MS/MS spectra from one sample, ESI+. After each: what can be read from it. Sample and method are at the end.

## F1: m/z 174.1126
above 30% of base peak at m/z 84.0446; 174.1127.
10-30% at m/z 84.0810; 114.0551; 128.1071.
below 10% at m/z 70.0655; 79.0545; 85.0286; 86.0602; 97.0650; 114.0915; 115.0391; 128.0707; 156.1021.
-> Ion C8H16NO3+, likely [M+H]+ of C8H15NO3; structure open. (p = 0.91). RT 1.5 min.
Fragment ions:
70.0655: C4H8N+
79.0545: C6H7+ loss of C2H9NO3
84.0446: C4H6NO+ loss of C4H10O2
84.0810: C5H10N+ loss of C3H6O3
85.0286: C4H5O2+ loss of C4H11NO
86.0602: C4H8NO+ loss of C4H8O2
97.0650: C6H9O+ loss of C2H7NO2
114.0551: C5H8NO2+ loss of C3H8O
114.0915: C6H12NO+ loss of C2H4O2
115.0391: C5H7O3+ loss of C3H9N
128.0707: C6H10NO2+ loss of C2H6O
128.1071: C7H14NO+ loss of CH2O2
156.1021: C8H14NO2+ loss of H2O
174.1127: precursor

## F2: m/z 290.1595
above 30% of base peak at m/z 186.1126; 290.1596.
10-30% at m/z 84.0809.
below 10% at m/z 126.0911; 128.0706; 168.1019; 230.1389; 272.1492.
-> Ion formula C13H24NO6+; adduct and structure open. (p = 0.95). RT 1.6 min.
Fragment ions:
84.0809: C5H10N+
126.0911: C7H12NO+
128.0706: C6H10NO2+
168.1019: C9H14NO2+
186.1126: C9H16NO3+
230.1389: C11H20NO4+ loss of C2H4O2
272.1492: C13H22NO5+ loss of H2O
290.1596: precursor

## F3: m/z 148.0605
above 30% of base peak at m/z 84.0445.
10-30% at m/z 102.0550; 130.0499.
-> Ion formula C5H10NO4+; adduct and structure open. (p = 1.00). RT 1.6 min.
Fragment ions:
84.0445: C4H6NO+ loss of CH2O2 + H2O
102.0550: C4H8NO2+ loss of CH2O2
130.0499: C5H8NO3+ loss of H2O

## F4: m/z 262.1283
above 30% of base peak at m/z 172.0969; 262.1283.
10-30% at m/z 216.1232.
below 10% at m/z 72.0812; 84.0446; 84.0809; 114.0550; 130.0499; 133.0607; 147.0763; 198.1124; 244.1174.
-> Ion C11H20NO6+, likely [M+H]+ of C11H19NO6; structure open. (p = 0.83). RT 1.6 min.
Fragment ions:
72.0812: C4H10N+
84.0446: C4H6NO+
84.0809: C5H10N+
114.0550: C5H8NO2+
130.0499: C5H8NO3+
172.0969: C8H14NO3+ loss of C3H6O3
198.1124: C10H16NO3+ loss of CH2O2 + H2O
216.1232: C10H18NO4+ loss of CH2O2
244.1174: C11H18NO5+ loss of H2O
262.1283: precursor

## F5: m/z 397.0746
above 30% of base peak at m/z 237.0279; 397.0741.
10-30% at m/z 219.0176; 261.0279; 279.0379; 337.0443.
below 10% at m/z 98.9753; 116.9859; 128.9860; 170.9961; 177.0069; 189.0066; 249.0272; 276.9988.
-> Unassigned. RT 1.6 min.

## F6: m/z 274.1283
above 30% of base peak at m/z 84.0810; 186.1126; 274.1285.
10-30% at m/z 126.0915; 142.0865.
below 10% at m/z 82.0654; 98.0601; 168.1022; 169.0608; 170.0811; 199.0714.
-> Tentative composition C12H20NO6+. (p = 0.68). RT 1.7 min.
Fragment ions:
82.0654: C5H8N+
84.0810: C5H10N+
98.0601: C5H8NO+
126.0915: C7H12NO+
142.0865: C7H12NO2+
168.1022: C9H14NO2+
170.0811: C8H12NO3+
186.1126: C9H16NO3+ loss of C3H4O3
274.1285: precursor

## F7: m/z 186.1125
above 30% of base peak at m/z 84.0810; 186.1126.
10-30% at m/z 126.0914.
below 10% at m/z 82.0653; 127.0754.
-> Ion formula C9H16NO3+; adduct and structure open. (p = 1.00). RT 1.7 min.
Fragment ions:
82.0653: C5H8N+
84.0810: C5H10N+
126.0914: C7H12NO+ loss of C2H4O2
127.0754: C7H11O2+ loss of C2H5NO
186.1126: precursor

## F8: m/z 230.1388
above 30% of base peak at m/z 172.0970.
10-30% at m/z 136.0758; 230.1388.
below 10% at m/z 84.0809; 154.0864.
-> Ion formula C11H20NO4+; adduct and structure open. (p = 0.99). RT 1.8 min.
Fragment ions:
84.0809: C5H10N+
136.0758: C8H10NO+ loss of C3H10O3
154.0864: C8H12NO2+ loss of C3H8O2
172.0970: C8H14NO3+ loss of C3H6O
230.1388: precursor

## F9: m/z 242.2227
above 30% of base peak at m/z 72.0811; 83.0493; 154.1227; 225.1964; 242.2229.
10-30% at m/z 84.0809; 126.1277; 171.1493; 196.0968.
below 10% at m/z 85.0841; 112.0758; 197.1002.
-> Ion C13H28N3O+, likely [M+H]+ of C13H27N3O; structure open. Likely class: Carboximidic acids and derivatives. (p = 0.97). RT 1.8 min.
Fragment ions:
72.0811: C4H10N+
83.0493: C5H7O+
84.0809: C5H10N+
112.0758: C6H10NO+
126.1277: C8H16N+
154.1227: C9H16NO+ loss of C4H12N2
171.1493: C9H19N2O+ loss of C4H9N
225.1964: C13H25N2O+ loss of NH3
242.2229: precursor
Possible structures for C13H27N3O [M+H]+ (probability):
CC=C(C)C(=O)NCCCCNCCCCN (in silico): 0.17
CC(C)=CC(=O)NCCCCNCCCCN (in silico): 0.05
not listed: 0.78

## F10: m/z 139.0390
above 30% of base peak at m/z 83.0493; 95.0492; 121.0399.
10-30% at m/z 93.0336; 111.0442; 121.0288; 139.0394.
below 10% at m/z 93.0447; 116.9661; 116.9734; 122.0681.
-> Ion formula C7H7O3+; adduct and structure open. Possibly formed in the source. (p = 1.00). RT 1.8 min.
Fragment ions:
83.0493: C5H7O+ loss of C2O2
93.0336: C6H5O+ loss of CH2O2
95.0492: C6H7O+ loss of CO2
111.0442: C6H7O2+ loss of CO
121.0288: C7H5O2+ loss of H2O
139.0394: precursor

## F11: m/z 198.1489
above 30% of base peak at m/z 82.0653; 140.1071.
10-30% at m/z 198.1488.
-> Ion formula C11H20NO2+; adduct and structure open. (p = 1.00). RT 1.8 min.
Fragment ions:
82.0653: C5H8N+
140.1071: C8H14NO+ loss of C3H6O
198.1488: precursor

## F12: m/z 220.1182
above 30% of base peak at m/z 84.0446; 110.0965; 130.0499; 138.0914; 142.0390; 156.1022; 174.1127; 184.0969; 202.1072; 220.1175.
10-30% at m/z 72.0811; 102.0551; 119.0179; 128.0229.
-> Ion C9H18NO5+, likely [M+H]+ of C9H17NO5; structure open. (p = 1.00). RT 1.8 min.
Fragment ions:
72.0811: C4H10N+
84.0446: C4H6NO+
102.0551: C4H8NO2+
110.0965: C7H12N+
130.0499: C5H8NO3+ loss of C4H10O2
138.0914: C8H12NO+ loss of CH6O4
156.1022: C8H14NO2+ loss of CH2O2 + H2O
174.1127: C8H16NO3+ loss of CH2O2
184.0969: C9H14NO3+ loss of 2 H2O
202.1072: C9H16NO4+ loss of H2O
220.1175: precursor
Possible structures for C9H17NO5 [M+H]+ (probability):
2-(2-hydroxybutylamino)pentanedioic acid, CCC(O)CNC(CCC(=O)O)C(=O)O: 0.16
CC(O)C(C)NC(CCC(=O)O)C(=O)O (in silico): 0.07
not listed: 0.77

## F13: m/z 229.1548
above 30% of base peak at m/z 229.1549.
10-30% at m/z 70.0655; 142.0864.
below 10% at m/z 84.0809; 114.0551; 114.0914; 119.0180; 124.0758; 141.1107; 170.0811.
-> Ion formula C11H21N2O3+; adduct and structure open. (p = 0.96). RT 1.8 min.
Fragment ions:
70.0655: C4H8N+
84.0809: C5H10N+
114.0551: C5H8NO2+
114.0914: C6H12NO+
124.0758: C7H10NO+
142.0864: C7H12NO2+ loss of C4H9NO
170.0811: C8H12NO3+ loss of C3H9N
229.1549: precursor
Possible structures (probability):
Tmap, CC(C(=O)N1CCCC1C(=O)[O-])[N+](C)(C)C as [M]+: 0.27
C[N+](C)(C)CCC(=O)N1CCCC1C(=O)O as [M]+ (in silico): 0.05
not listed: 0.68

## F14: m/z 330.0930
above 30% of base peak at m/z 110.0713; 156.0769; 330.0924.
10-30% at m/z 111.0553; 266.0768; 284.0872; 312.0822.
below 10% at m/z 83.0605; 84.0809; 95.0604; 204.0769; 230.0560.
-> Ion C12H16N3O8+, likely [M+H]+ of C12H15N3O8; structure open. (p = 0.99). RT 1.9 min.
Fragment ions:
83.0605: C4H7N2+
84.0809: C5H10N+
95.0604: C5H7N2+
110.0713: C5H8N3+
111.0553: C5H7N2O+
156.0769: C6H10N3O2+
204.0769: C10H10N3O2+
230.0560: C11H8N3O3+
266.0768: C11H12N3O5+ loss of CH2O2 + H2O
284.0872: C11H14N3O6+ loss of CH2O2
312.0822: C12H14N3O7+ loss of H2O
330.0924: precursor
Possible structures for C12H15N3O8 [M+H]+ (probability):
O=C(O)CC(O)(CC(=O)NC(Cc1cnc[nH]1)C(=O)O)C(=O)O (in silico): 0.13
O=C(O)CC(O)(CC(=O)O)C(=O)NC(Cc1cnc[nH]1)C(=O)O (in silico): 0.06
not listed: 0.81

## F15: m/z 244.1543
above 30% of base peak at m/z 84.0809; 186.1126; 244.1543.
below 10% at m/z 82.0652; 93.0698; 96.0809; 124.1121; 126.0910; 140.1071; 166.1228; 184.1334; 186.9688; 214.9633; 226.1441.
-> Ion formula C12H22NO4+; adduct and structure open. (p = 1.00). RT 1.9 min.
Fragment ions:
82.0652: C5H8N+
84.0809: C5H10N+
93.0698: C7H9+
96.0809: C6H10N+
124.1121: C8H14N+
126.0910: C7H12NO+
140.1071: C8H14NO+
166.1228: C10H16NO+ loss of C2H6O3
184.1334: C10H18NO2+ loss of C2H4O2
186.1126: C9H16NO3+ loss of C3H6O
226.1441: C12H20NO3+ loss of H2O
244.1543: precursor

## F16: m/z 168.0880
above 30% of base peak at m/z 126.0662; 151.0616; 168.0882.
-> Ion C6H10N5O+, likely [M+H]+ of C6H9N5O; structure open. (p = 0.99). RT 1.9 min.
Fragment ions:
126.0662: C5H8N3O+ loss of CH2N2
151.0616: C6H7N4O+ loss of NH3
168.0882: precursor

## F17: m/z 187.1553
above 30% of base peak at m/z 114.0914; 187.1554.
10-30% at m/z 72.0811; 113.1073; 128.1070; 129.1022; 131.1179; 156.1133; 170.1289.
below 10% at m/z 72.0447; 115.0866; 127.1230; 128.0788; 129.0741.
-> Ion C8H19N4O+, likely [M+H]+ of C8H18N4O; structure open. (p = 0.95). RT 1.9 min.
Fragment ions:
72.0447: C3H6NO+
72.0811: C4H10N+
113.1073: C6H13N2+ loss of C2H6N2O
114.0914: C6H12NO+ loss of C2H7N3
115.0866: C5H11N2O+ loss of C3H8N2
127.1230: C7H15N2+ loss of CH4N2O
128.1070: C7H14NO+ loss of CH5N3
129.1022: C6H13N2O+ loss of C2H6N2
131.1179: C6H15N2O+ loss of C2H4N2
156.1133: C7H14N3O+ loss of CH5N
170.1289: C8H16N3O+ loss of NH3
187.1554: precursor
Possible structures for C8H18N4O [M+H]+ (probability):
CN=C(N)NCCCCNC(C)=O (in silico): 0.13
not listed: 0.87

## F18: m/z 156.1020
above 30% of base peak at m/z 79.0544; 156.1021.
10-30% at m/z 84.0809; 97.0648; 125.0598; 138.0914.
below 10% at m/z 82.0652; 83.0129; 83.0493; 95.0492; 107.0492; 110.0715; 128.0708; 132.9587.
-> Ion formula C8H14NO2+; adduct and structure open. (p = 0.99). RT 1.9 min.
Fragment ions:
79.0544: C6H7+ loss of C2H7NO2
82.0652: C5H8N+ loss of C3H6O2
83.0129: C4H3O2+ loss of C4H11N
83.0493: C5H7O+ loss of C3H7NO
84.0809: C5H10N+ loss of C3H4O2
95.0492: C6H7O+ loss of C2H7NO
97.0648: C6H9O+ loss of C2H5NO
107.0492: C7H7O+ loss of CH7NO
125.0598: C7H9O2+ loss of CH5N
128.0708: C6H10NO2+ loss of C2H4
138.0914: C8H12NO+ loss of H2O
156.1021: precursor

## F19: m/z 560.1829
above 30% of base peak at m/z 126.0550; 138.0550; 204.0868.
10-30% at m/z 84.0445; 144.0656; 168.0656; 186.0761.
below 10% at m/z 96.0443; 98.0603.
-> Ion formula C20H34NO17+; adduct and structure open. Likely class: Organooxygen compounds. (p = 0.99). RT 2.0 min.
Fragment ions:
84.0445: C4H6NO+
96.0443: C5H6NO+
98.0603: C5H8NO+
126.0550: C6H8NO2+
138.0550: C7H8NO2+
144.0656: C6H10NO3+
168.0656: C8H10NO3+
186.0761: C8H12NO4+
204.0868: C8H14NO5+

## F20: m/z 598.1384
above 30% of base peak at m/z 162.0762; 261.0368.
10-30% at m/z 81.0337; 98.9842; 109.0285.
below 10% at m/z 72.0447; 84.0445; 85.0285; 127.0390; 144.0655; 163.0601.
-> Ion formula C18H33NO19P+; adduct and structure open. (p = 0.94). RT 2.0 min.
Fragment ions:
72.0447: C3H6NO+
81.0337: C5H5O+
84.0445: C4H6NO+
85.0285: C4H5O2+
98.9842: H4O4P+
109.0285: C6H5O2+
127.0390: C6H7O3+
144.0655: C6H10NO3+
162.0762: C6H12NO4+
163.0601: C6H11O5+
261.0368: C6H14O9P+

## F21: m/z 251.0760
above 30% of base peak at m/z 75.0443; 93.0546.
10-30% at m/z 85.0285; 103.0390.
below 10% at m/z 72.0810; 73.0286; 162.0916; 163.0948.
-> Tentative composition C9H15O8+. (p = 0.76). RT 2.0 min.
Fragment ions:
73.0286: C3H5O2+
75.0443: C3H7O2+
85.0285: C4H5O2+
93.0546: C3H9O3+
103.0390: C4H7O3+
Possible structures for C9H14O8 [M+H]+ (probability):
O=C1OC(C(O)CO)C(OCC(O)CO)=C1O: 0.19
O=C1OC(C(O)CO)C(O)=C1OCC(O)CO: 0.12
O=C1OC(C(CO)OCC(O)CO)C(O)=C1O: 0.05
not listed: 0.64

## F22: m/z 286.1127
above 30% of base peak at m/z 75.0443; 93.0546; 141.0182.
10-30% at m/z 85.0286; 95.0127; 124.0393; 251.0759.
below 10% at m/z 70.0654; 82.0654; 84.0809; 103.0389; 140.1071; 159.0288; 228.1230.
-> Ion formula C9H20NO9+; adduct and structure open. (p = 0.99). RT 2.1 min.
Fragment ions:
75.0443: C3H7O2+
85.0286: C4H5O2+
93.0546: C3H9O3+
95.0127: C5H3O2+
103.0389: C4H7O3+
141.0182: C6H5O4+
159.0288: C6H7O5+
251.0759: C9H15O8+ loss of H2O + NH3

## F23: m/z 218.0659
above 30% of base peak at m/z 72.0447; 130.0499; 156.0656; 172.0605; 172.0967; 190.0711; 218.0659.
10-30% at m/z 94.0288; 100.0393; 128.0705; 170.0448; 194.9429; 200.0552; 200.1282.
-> Ion formula C8H12NO6+; adduct and structure open. (p = 0.98). RT 2.1 min.
Fragment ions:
72.0447: C3H6NO+
94.0288: C5H4NO+
100.0393: C4H6NO2+
128.0705: C6H10NO2+ loss of C2H2O4
130.0499: C5H8NO3+ loss of C3H4O3
156.0656: C7H10NO3+ loss of CH2O3
170.0448: C7H8NO4+ loss of CH4O2
172.0605: C7H10NO4+ loss of CH2O2
190.0711: C7H12NO5+ loss of CO
200.0552: C8H10NO5+ loss of H2O
218.0659: precursor

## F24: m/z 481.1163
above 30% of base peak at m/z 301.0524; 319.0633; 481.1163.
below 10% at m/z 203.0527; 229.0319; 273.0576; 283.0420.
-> Ion C16H26NaO15+, likely [M+Na]+ of C16H26O15; structure open. (p = 0.97). RT 2.2 min.
Fragment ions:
203.0527: C6H12NaO6+
229.0319: C7H10NaO7+
273.0576: C9H14NaO8+
283.0420: C10H12NaO8+
301.0524: C10H14NaO9+
319.0633: C10H16NaO10+
481.1163: precursor

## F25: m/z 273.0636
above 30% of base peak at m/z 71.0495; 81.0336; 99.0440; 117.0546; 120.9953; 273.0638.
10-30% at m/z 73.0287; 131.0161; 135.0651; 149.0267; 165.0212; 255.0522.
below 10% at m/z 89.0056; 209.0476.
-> Ion C8H17O8S+, likely [M+H]+ of C8H16O8S; structure open. Likely class: Organooxygen compounds. (p = 0.94). RT 2.2 min.
Fragment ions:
71.0495: C4H7O+
73.0287: C3H5O2+
81.0336: C5H5O+
89.0056: C3H5OS+
99.0440: C5H7O2+
117.0546: C5H9O3+
120.9953: C3H5O3S+
131.0161: C5H7O2S+
135.0651: C5H11O4+
149.0267: C5H9O3S+
165.0212: C5H9O4S+
209.0476: C7H13O5S+ loss of CH2O2 + H2O
255.0522: C8H15O7S+ loss of H2O
273.0638: precursor
Possible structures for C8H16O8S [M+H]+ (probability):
O=C(O)C(O)CS(=O)CC(O)C(O)C(O)CO (in silico): 0.17
not listed: 0.83

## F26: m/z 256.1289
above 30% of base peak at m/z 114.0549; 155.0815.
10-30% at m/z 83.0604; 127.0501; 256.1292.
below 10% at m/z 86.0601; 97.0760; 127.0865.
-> Ion formula C11H18N3O4+; adduct and structure open. (p = 0.96). RT 2.2 min.
Fragment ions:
83.0604: C4H7N2+
86.0601: C4H8NO+
97.0760: C5H9N2+
114.0549: C5H8NO2+
127.0501: C5H7N2O2+
127.0865: C6H11N2O+
155.0815: C7H11N2O2+
256.1292: precursor

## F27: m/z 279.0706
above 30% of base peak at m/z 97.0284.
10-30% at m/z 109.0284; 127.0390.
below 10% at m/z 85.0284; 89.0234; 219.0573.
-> Ion formula C10H15O9+; adduct and structure open. (p = 0.99). RT 2.2 min.
Fragment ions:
85.0284: C4H5O2+
89.0234: C3H5O3+
97.0284: C5H5O2+
109.0284: C6H5O2+
127.0390: C6H7O3+

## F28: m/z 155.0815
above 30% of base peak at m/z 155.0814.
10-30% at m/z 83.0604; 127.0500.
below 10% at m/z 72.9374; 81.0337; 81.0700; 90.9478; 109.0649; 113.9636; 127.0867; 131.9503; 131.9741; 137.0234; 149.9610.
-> Ion formula C7H11N2O2+; adduct and structure open. (p = 1.00). RT 2.3 min.
Fragment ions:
81.0337: C5H5O+ loss of C2H6N2O
81.0700: C6H9+ loss of CH2N2O2
83.0604: C4H7N2+ loss of C3H4O2
127.0500: C5H7N2O2+ loss of C2H4
127.0867: C6H11N2O+ loss of CO
155.0814: precursor

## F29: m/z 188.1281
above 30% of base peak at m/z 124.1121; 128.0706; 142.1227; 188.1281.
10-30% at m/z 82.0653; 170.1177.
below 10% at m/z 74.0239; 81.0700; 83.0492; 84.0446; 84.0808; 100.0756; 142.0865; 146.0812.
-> Ion C9H18NO3+, likely [M+H]+ of C9H17NO3; structure open. (p = 0.84). RT 2.3 min.
Fragment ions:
74.0239: C2H4NO2+
81.0700: C6H9+
82.0653: C5H8N+
83.0492: C5H7O+
84.0446: C4H6NO+
84.0808: C5H10N+
100.0756: C5H10NO+ loss of C4H8O2
124.1121: C8H14N+ loss of CH2O2 + H2O
128.0706: C6H10NO2+ loss of C3H8O
142.0865: C7H12NO2+ loss of C2H6O
142.1227: C8H16NO+ loss of CH2O2
146.0812: C6H12NO3+ loss of C3H6
170.1177: C9H16NO2+ loss of H2O
188.1281: precursor
Possible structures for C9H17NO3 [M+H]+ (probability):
1-butyl-4-hydroxypyrrolidine-2-carboxylic acid, CCCCN1CC(O)CC1C(=O)O: 0.10
not listed: 0.90

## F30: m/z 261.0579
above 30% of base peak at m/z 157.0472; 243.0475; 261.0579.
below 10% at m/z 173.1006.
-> Ion C8H14NaO8+, likely [M+Na]+ of C8H14O8; structure open. (p = 0.98). RT 2.3 min.
Fragment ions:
157.0472: C5H10NaO4+
243.0475: C8H12NaO7+ loss of H2O
261.0579: precursor
Possible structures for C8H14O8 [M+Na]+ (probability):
3-Deoxy-manno-oct-2-ulosonic acid, O=C(O)C1(O)CC(O)C(O)C(C(O)CO)O1: 0.29
O=C(O)C1(O)CC(O)C(C(O)C(O)CO)O1: 0.04
CC(O)C(O)C(O)C(O)C(O)C(=O)C(=O)O (in silico): 0.03
not listed: 0.64

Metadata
Sample origin: Solanum lycopersicum
MS platform: Q Exactive
Method: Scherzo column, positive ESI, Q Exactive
Extract: methanol-water (1:1)
Material: Roots
Study: Tomato Endophyte Positive Mode
Accession: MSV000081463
